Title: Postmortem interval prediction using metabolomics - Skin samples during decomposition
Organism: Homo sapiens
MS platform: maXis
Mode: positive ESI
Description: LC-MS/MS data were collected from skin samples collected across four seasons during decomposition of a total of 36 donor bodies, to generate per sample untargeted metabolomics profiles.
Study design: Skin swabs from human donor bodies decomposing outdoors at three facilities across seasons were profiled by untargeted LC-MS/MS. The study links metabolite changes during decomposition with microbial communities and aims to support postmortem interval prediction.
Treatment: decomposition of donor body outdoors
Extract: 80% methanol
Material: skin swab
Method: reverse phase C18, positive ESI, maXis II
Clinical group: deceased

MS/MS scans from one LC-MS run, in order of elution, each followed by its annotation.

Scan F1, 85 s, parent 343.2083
163.0753 | 27% C10H11O2+;
183.1003 | 100%;
184.1054 | 11%
-> Composition C16H32NaO6+; not identified further.

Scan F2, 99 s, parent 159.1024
93.0720 | 18%;
97.0632 | 12% C6H9O+ (C2H6O2 lost);
113.0974 | 17% C7H13O+ (CH2O2 lost);
123.0737 | 10%;
125.0070 | 11%;
141.0908 | 100% C8H13O2+ (H2O lost)
-> C8H15O3+; most likely C8H14O3 as [M+H]+. No structure assigned.

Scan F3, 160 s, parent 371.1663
113.0532 | 4%;
123.0884 | 5%;
129.0475 | 5%;
147.0754 | 6%;
162.0756 | 5%;
166.0591 | 4%;
186.9919 | 5%;
191.0869 | 4% C15H11+;
193.0858 | 4%;
197.0120 | 7%;
197.0794 | 100%;
198.0719 | 9%;
198.0864 | 8%;
199.1006 | 6%;
213.0409 | 9%;
245.1185 | 4% C15H17O3+;
247.0289 | 6%;
249.0470 | 5%;
283.1175 | 7%;
285.0743 | 4%;
326.1305 | 4%;
327.1551 | 4%;
337.1684 | 5%;
353.0937 | 4%;
356.1857 | 5%;
369.1962 | 17%;
369.2668 | 4%
-> Composition C16H28NaO8+; not identified further. This ion alone may not settle the call.

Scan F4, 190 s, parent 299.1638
86.0558 | 6%;
93.0678 | 8%;
95.0899 | 7%;
106.9607 | 5%;
106.9931 | 6%;
107.0500 | 100% C7H7O+;
108.0504 | 11%;
125.0588 | 7% C7H9O2+;
129.0450 | 6%;
133.0598 | 10%;
133.0812 | 6%;
139.0720 | 8%;
153.0898 | 6% C9H13O2+;
161.0922 | 5%;
163.0808 | 5%;
167.1118 | 6%;
169.1252 | 6%;
179.0998 | 6%;
183.1299 | 5%;
187.1096 | 12%;
188.1176 | 6%;
189.0320 | 8%;
192.1525 | 6%;
193.0791 | 9%;
221.0846 | 5%;
239.2357 | 5%;
257.2401 | 12%;
261.1559 | 7%;
263.1588 | 8%;
281.1540 | 15% C19H21O2+ (H2O lost);
282.1585 | 7%;
282.1870 | 5%;
283.1521 | 7%;
297.1308 | 17%;
297.1775 | 10%;
299.1600 | 11%
-> Composition C19H23O3+; not identified further.

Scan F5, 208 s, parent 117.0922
89.0597 | 12% C4H9O2+ (C2H4 lost);
99.0805 | 6% C6H11O+ (H2O lost);
101.0621 | 3%;
117.0924 | 100% C6H13O2+ precursor
-> C6H13O2+; most likely C6H12O2 as [M+H]+. No structure assigned.
Possible structures for C6H12O2 [M+H]+ (probability): 2-ethylbutyric acid, CCC(CC)C(=O)O 0.23; 4-Methylvaleric acid, CC(C)CCC(=O)O 0.10; 2-Methylvaleric Acid, CCCC(C)C(=O)O 0.09; CCC(C)CC(=O)O 0.09; hexanoate, CCCCCC(=O)O 0.08; other 0.41
